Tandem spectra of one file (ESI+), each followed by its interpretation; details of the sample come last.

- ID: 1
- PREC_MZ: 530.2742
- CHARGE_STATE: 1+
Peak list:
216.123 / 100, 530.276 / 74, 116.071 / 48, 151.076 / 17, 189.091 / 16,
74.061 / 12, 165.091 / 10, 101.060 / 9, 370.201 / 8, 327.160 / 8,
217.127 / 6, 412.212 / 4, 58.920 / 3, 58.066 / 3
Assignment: Likely formula C29H40NO8 ([M]+, ion C29H40NO8+). Class: Isoquinolines and derivatives. Estimated probability 0.95. It comes off at 1.7 min.
Peak formulas, by exact mass: 530.276: C29H40NO8+ (precursor) | 370.201: C22H28NO4+ | 327.160: C20H23O4+ | 216.123: C10H18NO4+ | 189.091: C12H13O2+ | 165.091: C10H13O2+ | 151.076: C9H11O2+ | 116.071: C5H10NO2+ | 101.060: C5H9O2+ | 74.061: C3H8NO+

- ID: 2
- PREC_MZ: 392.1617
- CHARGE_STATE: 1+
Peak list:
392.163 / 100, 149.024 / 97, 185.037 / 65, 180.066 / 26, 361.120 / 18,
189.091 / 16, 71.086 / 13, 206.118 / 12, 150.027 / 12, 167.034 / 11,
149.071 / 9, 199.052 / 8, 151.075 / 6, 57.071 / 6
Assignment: Likely formula C21H26ClNO4 ([M+H]+, ion C21H27ClNO4+). Class: Isoquinolines and derivatives. Estimated probability 0.96. It comes off at 1.7 min.
Candidates for C21H26ClNO4 [M+H]+, with the chance of each: COc1cc(Cl)c(CC2c3cc(OC)c(OC)cc3CCN2C)cc1OC, p=0.15 | COc1cc2c(cc1OC)C(Cc1ccc(OC)c(OC)c1Cl)N(C)CC2 (in silico), p=0.04 | not listed, p=0.81
Peak formulas, by exact mass: 392.163: C21H27ClNO4+ (precursor) | 361.120: C20H22ClO4+ (CH5N lost) | 206.118: C12H16NO2+ | 199.052: C10H12ClO2+ | 189.091: C12H13O2+ | 185.037: C9H10ClO2+ | 180.066: C9H10NO3+ | 167.034: C8H7O4+ | 151.075: C9H11O2+ | 149.024: C8H5O3+ | 71.086: C5H11+ | 57.071: C4H9+

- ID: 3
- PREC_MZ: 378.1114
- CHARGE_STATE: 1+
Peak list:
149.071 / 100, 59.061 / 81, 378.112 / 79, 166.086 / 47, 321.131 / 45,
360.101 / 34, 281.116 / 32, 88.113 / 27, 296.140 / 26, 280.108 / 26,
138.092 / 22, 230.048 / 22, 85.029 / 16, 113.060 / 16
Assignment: Likely formula C17H19N3O5S ([M+H]+, ion C17H20N3O5S+). Class: Benzimidazoles. Estimated probability 0.92. It comes off at 1.8 min.
Candidates for C17H19N3O5S [M+H]+, with the chance of each: COc1ccc2nc(S(=O)(=O)Cc3ncc(CO)c(OC)c3C)[nH]c2c1, p=0.12 | not listed, p=0.88
Peak formulas, by exact mass: 378.112: C17H20N3O5S+ (precursor) | 360.101: C17H18N3O4S+ (H2O lost) | 296.140: C17H18N3O2+ (H2O3S lost) | 281.116: C13H17N2O5+ (C4H3NS lost) | 280.108: C16H14N3O2+ (CH6O3S lost) | 230.048: C9H12NO4S+ | 166.086: C9H12NO2+ | 149.071: C8H9N2O+ | 138.092: C8H12NO+ | 113.060: C6H9O2+ | 88.113: C5H14N+ | 85.029: C4H5O2+ | 59.061: C2H7N2+

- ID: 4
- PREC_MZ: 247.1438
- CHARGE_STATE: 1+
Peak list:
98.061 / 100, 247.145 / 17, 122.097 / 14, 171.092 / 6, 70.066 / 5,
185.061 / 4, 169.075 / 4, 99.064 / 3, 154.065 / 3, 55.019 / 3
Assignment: Composition C14H19N2O2+; not identified further. Class: Carboxylic acids and derivatives. Estimated probability 1.00. It comes off at 1.8 min.
Peak formulas, by exact mass: 247.145: C14H19N2O2+ (precursor) | 171.092: C11H11N2+ (C3H8O2 lost) | 122.097: C8H12N+ | 98.061: C5H8NO+ | 70.066: C4H8N+

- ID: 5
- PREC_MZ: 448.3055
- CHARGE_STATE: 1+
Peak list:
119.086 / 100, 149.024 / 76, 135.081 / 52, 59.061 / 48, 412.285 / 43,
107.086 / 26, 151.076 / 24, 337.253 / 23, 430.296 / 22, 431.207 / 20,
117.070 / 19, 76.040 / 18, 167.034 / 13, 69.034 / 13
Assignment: Composition C26H42NO5+; not identified further. Class: Steroids and steroid derivatives. Estimated probability 0.94. It comes off at 1.8 min.
Peak formulas, by exact mass: 430.296: C26H40NO4+ (H2O lost) | 412.285: C26H38NO3+ (2 H2O lost) | 337.253: C24H33O+ | 167.034: C8H7O4+ | 151.076: C9H11O2+ | 149.024: C8H5O3+ | 135.081: C9H11O+ | 119.086: C9H11+ | 117.070: C9H9+ | 107.086: C8H11+ | 76.040: C2H6NO2+ | 69.034: C4H5O+

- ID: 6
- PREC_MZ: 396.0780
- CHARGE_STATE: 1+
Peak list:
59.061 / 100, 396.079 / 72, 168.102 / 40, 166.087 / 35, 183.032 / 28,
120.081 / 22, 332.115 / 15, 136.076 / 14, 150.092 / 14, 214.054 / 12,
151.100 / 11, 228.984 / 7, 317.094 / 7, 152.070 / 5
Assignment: Likely formula C17H18ClN3O4S ([M+H]+, ion C17H19ClN3O4S+). Estimated probability 0.98. It comes off at 1.8 min.
Peak formulas, by exact mass: 396.079: C17H19ClN3O4S+ (precursor) | 332.115: C17H19ClN3O2+ (O2S lost) | 214.054: C9H12NO3S+ | 183.032: C8H8ClN2O+ | 168.102: C9H14NO2+ | 166.087: C9H12NO2+ | 152.070: C8H10NO2+ | 150.092: C9H12NO+ | 136.076: C8H10NO+ | 120.081: C8H10N+ | 59.061: C2H7N2+

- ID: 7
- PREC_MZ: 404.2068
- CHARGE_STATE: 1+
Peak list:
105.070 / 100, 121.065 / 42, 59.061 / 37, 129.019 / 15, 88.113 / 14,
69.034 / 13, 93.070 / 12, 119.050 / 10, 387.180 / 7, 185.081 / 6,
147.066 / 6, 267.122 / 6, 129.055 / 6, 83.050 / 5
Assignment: Likely formula C22H26O6 ([M+NH4]+, ion C22H30NO6+). Estimated probability 0.93. It comes off at 2.0 min.
Candidates for C22H26O6 [M+NH4]+, with the chance of each: Cc1ccc(C2OC3COC(c4ccc(C)cc4)OC3C(C(O)CO)O2)cc1, p=0.47 | Cc1ccc(C2OCC(C(O)C(O)C3COC(c4ccc(C)cc4)O3)O2)cc1, p=0.09 | Cc1ccccc1C1OC2COC(c3ccccc3C)OC2C(C(O)CO)O1, p=0.04 | Cc1ccc(C2OCC(C3OC(c4ccc(C)cc4)OC3C(O)CO)O2)cc1, p=0.03 | not listed, p=0.37
Peak formulas, by exact mass: 387.180: C22H27O6+ (NH3 lost) | 267.122: C14H19O5+ | 185.081: C9H13O4+ | 147.066: C6H11O4+ | 129.055: C6H9O3+ | 129.019: C5H5O4+ | 121.065: C8H9O+ | 119.050: C8H7O+ | 105.070: C8H9+ | 93.070: C7H9+ | 83.050: C5H7O+ | 69.034: C4H5O+

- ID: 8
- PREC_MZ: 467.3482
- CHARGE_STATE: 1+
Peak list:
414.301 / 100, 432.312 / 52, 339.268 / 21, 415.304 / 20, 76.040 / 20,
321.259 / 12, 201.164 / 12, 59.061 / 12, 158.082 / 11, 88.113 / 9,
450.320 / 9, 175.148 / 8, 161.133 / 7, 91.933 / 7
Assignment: Tentative: Glycoursodeoxycholic acid (C26H43NO5, [M+NH4]+), CC(CCC(=O)NCC(=O)O)C1CCC2C3C(O)CC4CC(O)CCC4(C)C3CCC12C, or a close isomer. Belongs to Steroids and steroid derivatives. It comes off at 2.1 min.
Peak formulas, by exact mass: 450.320: C26H44NO5+ (NH3 lost) | 432.312: C26H42NO4+ (H2O + NH3 lost) | 414.301: C26H40NO3+ (2 H2O + NH3 lost) | 321.259: C24H33+ | 201.164: C15H21+ | 175.148: C13H19+ | 161.133: C12H17+ | 158.082: C7H12NO3+ | 76.040: C2H6NO2+

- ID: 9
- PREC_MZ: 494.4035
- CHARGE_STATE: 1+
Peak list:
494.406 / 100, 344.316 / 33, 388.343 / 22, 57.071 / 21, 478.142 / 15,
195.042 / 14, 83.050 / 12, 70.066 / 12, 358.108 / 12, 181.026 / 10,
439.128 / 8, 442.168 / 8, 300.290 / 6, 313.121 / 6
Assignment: Likely formula C26H55NO7 ([M+H]+, ion C26H56NO7+). Estimated probability 0.92. It comes off at 2.2 min.
Candidates for C26H55NO7 [M+H]+, with the chance of each: CCCCCCCCCCCCN(CCOCCOCCO)CCOCCOCCOCCO (in silico), p=0.17 | not listed, p=0.83
Peak formulas, by exact mass: 494.406: C26H56NO7+ (precursor) | 388.343: C22H46NO4+ | 344.316: C20H42NO3+ | 300.290: C18H38NO2+ | 83.050: C5H7O+ | 70.066: C4H8N+ | 57.071: C4H9+

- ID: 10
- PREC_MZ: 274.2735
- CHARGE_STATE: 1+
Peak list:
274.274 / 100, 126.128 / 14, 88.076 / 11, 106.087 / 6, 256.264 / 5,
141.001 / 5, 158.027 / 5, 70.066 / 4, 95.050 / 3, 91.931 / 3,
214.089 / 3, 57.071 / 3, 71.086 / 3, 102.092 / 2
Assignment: Composition C16H36NO2+; not identified further. Class: Fatty Acyls. Estimated probability 1.00. It comes off at 3.1 min.
Peak formulas, by exact mass: 274.274: C16H36NO2+ (precursor) | 256.264: C16H34NO+ (H2O lost) | 71.086: C5H11+ | 57.071: C4H9+

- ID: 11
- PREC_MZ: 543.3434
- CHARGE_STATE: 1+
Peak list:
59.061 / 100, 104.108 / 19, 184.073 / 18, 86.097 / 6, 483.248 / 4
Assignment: Composition C31H47N2O6+; not identified further. This ion alone may not settle the call. Estimated probability 0.95. It comes off at 3.6 min.
Peak formulas, by exact mass: 104.108: C5H14NO+ | 86.097: C5H12N+ | 59.061: C2H7N2+

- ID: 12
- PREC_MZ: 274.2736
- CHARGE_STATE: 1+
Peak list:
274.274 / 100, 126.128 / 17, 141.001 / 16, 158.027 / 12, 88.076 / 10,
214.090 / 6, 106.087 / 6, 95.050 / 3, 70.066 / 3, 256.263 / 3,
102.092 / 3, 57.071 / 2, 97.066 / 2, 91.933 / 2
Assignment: Composition C16H36NO2+; not identified further. Class: Fatty Acyls. Estimated probability 1.00. It comes off at 3.8 min.
Peak formulas, by exact mass: 274.274: C16H36NO2+ (precursor) | 256.263: C16H34NO+ (H2O lost) | 97.066: C6H9O+ | 57.071: C4H9+

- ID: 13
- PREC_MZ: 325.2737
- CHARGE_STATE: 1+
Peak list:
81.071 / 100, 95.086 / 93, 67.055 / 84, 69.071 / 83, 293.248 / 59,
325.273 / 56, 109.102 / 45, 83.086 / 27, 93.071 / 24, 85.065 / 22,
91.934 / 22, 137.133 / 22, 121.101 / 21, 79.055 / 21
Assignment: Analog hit: FA 18:2 | [M+H]+ | delta +44.0262 | +C2H4O. Ion C20H37O3+, neutral C20H36O3. The scaffold is a hypothesis. It comes off at 4.5 min.
Peak formulas, by exact mass: 325.273: C20H37O3+ (precursor) | 137.133: C10H17+ | 121.101: C9H13+ | 109.102: C8H13+ | 95.086: C7H11+ | 93.071: C7H9+ | 85.065: C5H9O+ | 83.086: C6H11+ | 81.071: C6H9+ | 79.055: C6H7+ | 69.071: C5H9+ | 67.055: C5H7+

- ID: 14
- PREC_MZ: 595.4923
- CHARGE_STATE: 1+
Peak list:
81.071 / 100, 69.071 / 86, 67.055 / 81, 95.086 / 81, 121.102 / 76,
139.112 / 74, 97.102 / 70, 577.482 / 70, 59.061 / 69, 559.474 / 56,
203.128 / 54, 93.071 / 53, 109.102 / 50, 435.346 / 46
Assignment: Level 4: C36H67O6+. It comes off at 6.7 min.
Peak formulas, by exact mass: 577.482: C36H65O5+ (H2O lost) | 559.474: C36H63O4+ (2 H2O lost) | 435.346: C27H47O4+ | 203.128: C10H19O4+ | 139.112: C9H15O+ | 121.102: C9H13+ | 109.102: C8H13+ | 97.102: C7H13+ | 95.086: C7H11+ | 93.071: C7H9+ | 81.071: C6H9+ | 69.071: C5H9+ | 67.055: C5H7+

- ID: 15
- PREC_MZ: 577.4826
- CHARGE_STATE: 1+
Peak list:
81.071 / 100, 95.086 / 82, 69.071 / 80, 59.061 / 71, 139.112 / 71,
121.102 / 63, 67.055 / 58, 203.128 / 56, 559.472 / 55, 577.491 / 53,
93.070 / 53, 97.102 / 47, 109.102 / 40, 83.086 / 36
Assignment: Composition C36H65O5+; not identified further. Estimated probability 0.94. It comes off at 6.7 min.
Peak formulas, by exact mass: 577.491: C36H65O5+ (precursor) | 559.472: C36H63O4+ (H2O lost) | 203.128: C10H19O4+ | 139.112: C9H15O+ | 121.102: C9H13+ | 109.102: C8H13+ | 97.102: C7H13+ | 95.086: C7H11+ | 93.070: C7H9+ | 83.086: C6H11+ | 81.071: C6H9+ | 69.071: C5H9+ | 67.055: C5H7+

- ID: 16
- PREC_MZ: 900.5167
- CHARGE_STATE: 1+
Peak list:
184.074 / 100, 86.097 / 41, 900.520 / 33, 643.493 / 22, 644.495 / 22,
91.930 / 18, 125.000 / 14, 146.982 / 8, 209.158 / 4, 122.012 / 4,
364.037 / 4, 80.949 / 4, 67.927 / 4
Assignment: No confident match or formula. It comes off at 8.1 min.

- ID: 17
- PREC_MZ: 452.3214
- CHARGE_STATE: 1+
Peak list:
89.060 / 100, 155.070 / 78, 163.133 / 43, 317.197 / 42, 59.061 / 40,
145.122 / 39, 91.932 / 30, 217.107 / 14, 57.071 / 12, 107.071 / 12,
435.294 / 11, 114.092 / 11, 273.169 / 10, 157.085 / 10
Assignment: Bis[2-(2-butoxyethoxy)ethyl] hexandioate, CCCCOCCOCCOC(=O)CCCCC(=O)OCCOCCOCCCC or a close isomer (C22H42O8, [M+NH4]+). Estimated probability 0.90. It comes off at 8.4 min.
Candidates for C22H42O8 [M+NH4]+, with the chance of each: Bis[2-(2-butoxyethoxy)ethyl] hexandioate, CCCCOCCOCCOC(=O)CCCCC(=O)OCCOCCOCCCC, p=0.35 | bis[2-[2-(2-methylpropoxy)ethoxy]ethyl] hexanedioate, CC(C)COCCOCCOC(=O)CCCCC(=O)OCCOCCOCC(C)C, p=0.04 | bis[2-(2-butoxyethoxy)ethyl] 2-propylpropanedioate, CCCCOCCOCCOC(=O)C(CCC)C(=O)OCCOCCOCCCC, p=0.04 | not listed, p=0.57
Peak formulas, by exact mass: 435.294: C22H43O8+ (NH3 lost) | 217.107: C10H17O5+ | 163.133: C8H19O3+ | 155.070: C8H11O3+ | 145.122: C8H17O2+ | 107.071: C4H11O3+ | 89.060: C4H9O2+ | 57.071: C4H9+

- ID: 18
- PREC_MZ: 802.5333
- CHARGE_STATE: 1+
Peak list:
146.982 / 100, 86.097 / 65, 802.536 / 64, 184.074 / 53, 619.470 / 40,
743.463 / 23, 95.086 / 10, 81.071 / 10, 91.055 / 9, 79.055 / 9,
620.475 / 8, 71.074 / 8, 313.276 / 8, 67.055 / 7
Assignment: [M+Na]+ of PC 36:5, C44H78NO8P. Estimated probability 0.90. It comes off at 11.6 min.
Peak formulas, by exact mass: 802.536: C44H78NNaO8P+ (precursor) | 743.463: C41H69NaO8P+ (C3H9N lost) | 313.276: C19H37O3+ | 146.982: C2H5NaO4P+ | 95.086: C7H11+ | 91.055: C7H7+ | 86.097: C5H12N+ | 81.071: C6H9+ | 79.055: C6H7+ | 67.055: C5H7+

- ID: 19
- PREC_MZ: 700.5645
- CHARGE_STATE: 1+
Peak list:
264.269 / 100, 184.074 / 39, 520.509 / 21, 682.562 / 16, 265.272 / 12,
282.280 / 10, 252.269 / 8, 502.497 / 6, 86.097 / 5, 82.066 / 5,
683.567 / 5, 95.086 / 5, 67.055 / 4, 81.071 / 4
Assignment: C40H79NO6P+ fits the precursor and fragments; [M+H]+ of C40H78NO6P. Structure not assigned. It comes off at 12.5 min.
Peak formulas, by exact mass: 682.562: C40H77NO5P+ (H2O lost) | 520.509: C34H66NO2+ | 502.497: C34H64NO+ | 282.280: C18H36NO+ | 264.269: C18H34N+ | 252.269: C17H34N+ | 184.074: C5H15NO4P+ | 95.086: C7H11+ | 86.097: C5H12N+ | 82.066: C5H8N+ | 81.071: C6H9+ | 67.055: C5H7+

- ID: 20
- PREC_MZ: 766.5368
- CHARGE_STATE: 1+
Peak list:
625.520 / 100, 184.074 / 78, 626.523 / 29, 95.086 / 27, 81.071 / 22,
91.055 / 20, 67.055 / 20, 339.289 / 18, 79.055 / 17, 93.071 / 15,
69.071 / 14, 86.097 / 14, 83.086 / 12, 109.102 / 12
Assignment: Composition C41H78NNaO8P+; not identified further. Class: Glycerophospholipids. This ion alone may not settle the call. Estimated probability 0.93. It comes off at 12.6 min.
Peak formulas, by exact mass: 109.102: C8H13+ | 95.086: C7H11+ | 93.071: C7H9+ | 91.055: C7H7+ | 86.097: C5H12N+ | 83.086: C6H11+ | 81.071: C6H9+ | 79.055: C6H7+ | 69.071: C5H9+ | 67.055: C5H7+

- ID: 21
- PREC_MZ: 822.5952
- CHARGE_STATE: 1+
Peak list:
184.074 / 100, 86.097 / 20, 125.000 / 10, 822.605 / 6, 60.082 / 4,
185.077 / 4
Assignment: Tentative composition C47H85NO8P+. It comes off at 12.8 min.
Peak formulas, by exact mass: 822.605: C47H85NO8P+ (precursor) | 184.074: C5H15NO4P+ | 125.000: C2H6O4P+ | 86.097: C5H12N+ | 60.082: C3H10N+

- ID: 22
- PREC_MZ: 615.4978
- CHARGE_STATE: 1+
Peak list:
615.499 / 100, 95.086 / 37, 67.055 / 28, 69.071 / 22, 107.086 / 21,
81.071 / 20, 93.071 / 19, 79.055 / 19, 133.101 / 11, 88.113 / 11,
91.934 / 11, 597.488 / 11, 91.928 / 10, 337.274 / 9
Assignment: Composition C39H67O5+; not identified further. Class: Glycerolipids. Estimated probability 0.99. It comes off at 12.8 min.
Peak formulas, by exact mass: 615.499: C39H67O5+ (precursor) | 597.488: C39H65O4+ (H2O lost) | 337.274: C21H37O3+ | 133.101: C10H13+ | 107.086: C8H11+ | 95.086: C7H11+ | 93.071: C7H9+ | 81.071: C6H9+ | 79.055: C6H7+ | 69.071: C5H9+ | 67.055: C5H7+

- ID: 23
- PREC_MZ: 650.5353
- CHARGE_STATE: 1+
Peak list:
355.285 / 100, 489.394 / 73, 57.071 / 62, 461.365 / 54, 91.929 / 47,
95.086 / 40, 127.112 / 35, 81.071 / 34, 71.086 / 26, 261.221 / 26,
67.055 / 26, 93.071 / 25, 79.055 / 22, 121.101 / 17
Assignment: triacylglycerol; TG 36:3; C39H68O6; [M+NH4]+. It comes off at 13.3 min.
Peak formulas, by exact mass: 489.394: C31H53O4+ | 461.365: C29H49O4+ | 355.285: C21H39O4+ | 261.221: C18H29O+ | 127.112: C8H15O+ | 121.101: C9H13+ | 95.086: C7H11+ | 93.071: C7H9+ | 81.071: C6H9+ | 79.055: C6H7+ | 71.086: C5H11+ | 67.055: C5H7+ | 57.071: C4H9+

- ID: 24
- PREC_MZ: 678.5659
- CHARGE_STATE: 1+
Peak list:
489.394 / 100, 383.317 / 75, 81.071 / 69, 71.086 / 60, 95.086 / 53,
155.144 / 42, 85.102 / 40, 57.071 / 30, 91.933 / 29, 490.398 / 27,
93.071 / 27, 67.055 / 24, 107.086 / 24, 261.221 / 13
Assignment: triacylglycerol; TG 38:3; C41H72O6; [M+NH4]+. It comes off at 13.8 min.
Peak formulas, by exact mass: 489.394: C31H53O4+ | 383.317: C23H43O4+ | 261.221: C18H29O+ | 155.144: C10H19O+ | 107.086: C8H11+ | 95.086: C7H11+ | 93.071: C7H9+ | 85.102: C6H13+ | 81.071: C6H9+ | 71.086: C5H11+ | 67.055: C5H7+ | 57.071: C4H9+

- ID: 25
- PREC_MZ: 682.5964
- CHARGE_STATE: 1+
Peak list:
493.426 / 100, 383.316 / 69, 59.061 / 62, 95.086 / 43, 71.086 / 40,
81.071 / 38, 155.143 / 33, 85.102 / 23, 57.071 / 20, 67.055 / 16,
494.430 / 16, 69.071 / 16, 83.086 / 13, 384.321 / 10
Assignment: triacylglycerol; TG 38:1; C41H76O6; [M+NH4]+. It comes off at 14.6 min.
Peak formulas, by exact mass: 493.426: C31H57O4+ | 383.316: C23H43O4+ | 155.143: C10H19O+ | 95.086: C7H11+ | 85.102: C6H13+ | 83.086: C6H11+ | 81.071: C6H9+ | 71.086: C5H11+ | 69.071: C5H9+ | 67.055: C5H7+ | 57.071: C4H9+

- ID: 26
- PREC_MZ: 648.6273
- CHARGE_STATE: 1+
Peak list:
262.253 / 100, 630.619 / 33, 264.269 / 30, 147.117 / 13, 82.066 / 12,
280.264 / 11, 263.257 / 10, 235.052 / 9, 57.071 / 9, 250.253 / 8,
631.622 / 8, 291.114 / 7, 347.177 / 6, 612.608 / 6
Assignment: ceramide; Cer 42:2;O2; C42H81NO3; [M+H]+. Only the total of carbons and double bonds is known. It comes off at 14.7 min.
Peak formulas, by exact mass: 630.619: C42H80NO2+ (H2O lost) | 612.608: C42H78NO+ (2 H2O lost) | 280.264: C18H34NO+ | 264.269: C18H34N+ | 262.253: C18H32N+ | 250.253: C17H32N+ | 147.117: C11H15+ | 82.066: C5H8N+ | 57.071: C4H9+

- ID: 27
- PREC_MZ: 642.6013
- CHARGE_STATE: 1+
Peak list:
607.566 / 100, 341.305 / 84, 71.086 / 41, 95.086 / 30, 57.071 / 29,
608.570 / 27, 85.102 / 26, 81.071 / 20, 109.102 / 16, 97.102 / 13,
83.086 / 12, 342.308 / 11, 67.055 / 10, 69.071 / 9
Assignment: Composition C39H80NO5+; not identified further. Class: Glycerolipids. Estimated probability 1.00. It comes off at 14.9 min.
Peak formulas, by exact mass: 607.566: C39H75O4+ (H2O + NH3 lost) | 341.305: C21H41O3+ | 109.102: C8H13+ | 97.102: C7H13+ | 95.086: C7H11+ | 85.102: C6H13+ | 83.086: C6H11+ | 81.071: C6H9+ | 71.086: C5H11+ | 69.071: C5H9+ | 67.055: C5H7+ | 57.071: C4H9+

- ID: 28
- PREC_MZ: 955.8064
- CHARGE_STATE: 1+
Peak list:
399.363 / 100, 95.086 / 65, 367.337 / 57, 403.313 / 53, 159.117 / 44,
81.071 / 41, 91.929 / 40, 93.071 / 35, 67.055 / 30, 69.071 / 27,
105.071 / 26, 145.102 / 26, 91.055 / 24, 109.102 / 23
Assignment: Composition C59H107N2O7+; not identified further. This ion alone may not settle the call. Estimated probability 0.92. It comes off at 15.0 min.
Peak formulas, by exact mass: 403.313: C28H39N2+ | 367.337: C27H43+ | 159.117: C12H15+ | 145.102: C11H13+ | 109.102: C8H13+ | 105.071: C8H9+ | 95.086: C7H11+ | 93.071: C7H9+ | 91.055: C7H7+ | 81.071: C6H9+ | 69.071: C5H9+ | 67.055: C5H7+

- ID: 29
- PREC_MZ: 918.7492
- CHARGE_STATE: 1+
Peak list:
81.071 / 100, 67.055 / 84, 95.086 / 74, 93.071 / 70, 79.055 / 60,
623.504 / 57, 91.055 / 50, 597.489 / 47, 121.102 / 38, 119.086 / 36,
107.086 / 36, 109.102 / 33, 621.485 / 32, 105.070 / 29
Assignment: Composition C59H100NO6+; not identified further. Class: Glycerolipids. Estimated probability 0.99. It comes off at 15.4 min.
Peak formulas, by exact mass: 623.504: C41H67O4+ | 621.485: C41H65O4+ | 597.489: C39H65O4+ | 121.102: C9H13+ | 119.086: C9H11+ | 109.102: C8H13+ | 107.086: C8H11+ | 105.070: C8H9+ | 95.086: C7H11+ | 93.071: C7H9+ | 91.055: C7H7+ | 81.071: C6H9+ | 79.055: C6H7+ | 67.055: C5H7+

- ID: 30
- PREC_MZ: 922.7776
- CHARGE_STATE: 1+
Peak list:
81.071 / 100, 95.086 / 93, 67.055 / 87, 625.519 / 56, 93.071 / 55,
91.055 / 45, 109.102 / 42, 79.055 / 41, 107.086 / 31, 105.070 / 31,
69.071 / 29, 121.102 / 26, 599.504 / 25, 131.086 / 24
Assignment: Tentative composition C59H104NO6+. It comes off at 16.0 min.
Peak formulas, by exact mass: 625.519: C41H69O4+ | 599.504: C39H67O4+ | 131.086: C10H11+ | 121.102: C9H13+ | 109.102: C8H13+ | 107.086: C8H11+ | 105.070: C8H9+ | 95.086: C7H11+ | 93.071: C7H9+ | 91.055: C7H7+ | 81.071: C6H9+ | 79.055: C6H7+ | 69.071: C5H9+ | 67.055: C5H7+

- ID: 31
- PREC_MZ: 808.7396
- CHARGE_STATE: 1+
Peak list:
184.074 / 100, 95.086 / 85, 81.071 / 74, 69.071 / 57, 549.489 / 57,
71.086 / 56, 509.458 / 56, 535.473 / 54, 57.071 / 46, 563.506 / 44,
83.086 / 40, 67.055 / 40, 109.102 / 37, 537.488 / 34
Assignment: Precursor ion composition C50H98NO6+; no structure assigned. It comes off at 16.3 min.
Peak formulas, by exact mass: 563.506: C36H67O4+ | 549.489: C35H65O4+ | 537.488: C34H65O4+ | 535.473: C34H63O4+ | 509.458: C32H61O4+ | 109.102: C8H13+ | 95.086: C7H11+ | 83.086: C6H11+ | 81.071: C6H9+ | 71.086: C5H11+ | 69.071: C5H9+ | 67.055: C5H7+ | 57.071: C4H9+

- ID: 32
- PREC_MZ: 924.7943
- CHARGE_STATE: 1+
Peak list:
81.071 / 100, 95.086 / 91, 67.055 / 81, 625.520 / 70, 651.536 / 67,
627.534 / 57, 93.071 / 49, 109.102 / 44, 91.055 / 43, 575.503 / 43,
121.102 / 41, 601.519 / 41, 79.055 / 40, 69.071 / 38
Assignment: Tentative composition C59H106NO6+. It comes off at 16.3 min.
Peak formulas, by exact mass: 651.536: C43H71O4+ | 627.534: C41H71O4+ | 625.520: C41H69O4+ | 601.519: C39H69O4+ | 575.503: C37H67O4+ | 121.102: C9H13+ | 109.102: C8H13+ | 95.086: C7H11+ | 93.071: C7H9+ | 91.055: C7H7+ | 81.071: C6H9+ | 79.055: C6H7+ | 69.071: C5H9+ | 67.055: C5H7+

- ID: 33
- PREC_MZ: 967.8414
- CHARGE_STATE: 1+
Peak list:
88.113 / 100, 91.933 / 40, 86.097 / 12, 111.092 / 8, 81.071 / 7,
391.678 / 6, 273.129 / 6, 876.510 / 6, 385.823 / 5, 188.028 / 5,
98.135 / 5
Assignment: Composition C61H111N2O6+; not identified further. This ion alone may not settle the call. Estimated probability 0.97. It comes off at 16.6 min.
Peak formulas, by exact mass: 273.129: C20H17O+ | 111.092: C6H11N2+ | 88.113: C5H14N+ | 86.097: C5H12N+ | 81.071: C6H9+

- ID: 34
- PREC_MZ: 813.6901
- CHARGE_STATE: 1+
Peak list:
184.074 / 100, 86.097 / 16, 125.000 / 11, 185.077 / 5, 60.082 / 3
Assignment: [M+H]+ of SM 42:2;O2, C47H93N2O6P. Estimated probability 1.00. It comes off at 16.8 min.
Peak formulas, by exact mass: 184.074: C5H15NO4P+ | 86.097: C5H12N+

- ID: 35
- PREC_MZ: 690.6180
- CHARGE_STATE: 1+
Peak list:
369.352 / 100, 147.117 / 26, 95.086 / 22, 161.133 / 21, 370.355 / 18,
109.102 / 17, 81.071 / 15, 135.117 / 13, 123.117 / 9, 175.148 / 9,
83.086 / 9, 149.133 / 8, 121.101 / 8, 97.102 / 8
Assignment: Composition C45H81NNaO2+; not identified further. This ion alone may not settle the call. Estimated probability 0.96. It comes off at 17.4 min.
Peak formulas, by exact mass: 175.148: C13H19+ | 161.133: C12H17+ | 149.133: C11H17+ | 147.117: C11H15+ | 135.117: C10H15+ | 123.117: C9H15+ | 121.101: C9H13+ | 109.102: C8H13+ | 97.102: C7H13+ | 95.086: C7H11+ | 83.086: C6H11+ | 81.071: C6H9+

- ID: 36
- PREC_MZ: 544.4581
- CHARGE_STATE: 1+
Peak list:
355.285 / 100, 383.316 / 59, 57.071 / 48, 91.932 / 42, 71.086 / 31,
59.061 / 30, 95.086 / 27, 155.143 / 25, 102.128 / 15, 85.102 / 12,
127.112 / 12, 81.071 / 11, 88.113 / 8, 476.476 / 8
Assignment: Likely formula C31H58O6 ([M+NH4]+, ion C31H62NO6+). Class: Glycerolipids. Estimated probability 0.97. It comes off at 17.6 min.
Peak formulas, by exact mass: 383.316: C23H43O4+ | 355.285: C21H39O4+ | 155.143: C10H19O+ | 127.112: C8H15O+ | 95.086: C7H11+ | 85.102: C6H13+ | 81.071: C6H9+ | 71.086: C5H11+ | 57.071: C4H9+

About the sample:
Sample origin: Homo sapiens
Instrument: Q-Exactive
Preparation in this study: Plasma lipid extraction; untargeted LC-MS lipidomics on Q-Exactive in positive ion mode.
Method: positive mode LC-MS, Q-Exactive
Material: plasma
Clinical group: early-stage lung cancer
Project: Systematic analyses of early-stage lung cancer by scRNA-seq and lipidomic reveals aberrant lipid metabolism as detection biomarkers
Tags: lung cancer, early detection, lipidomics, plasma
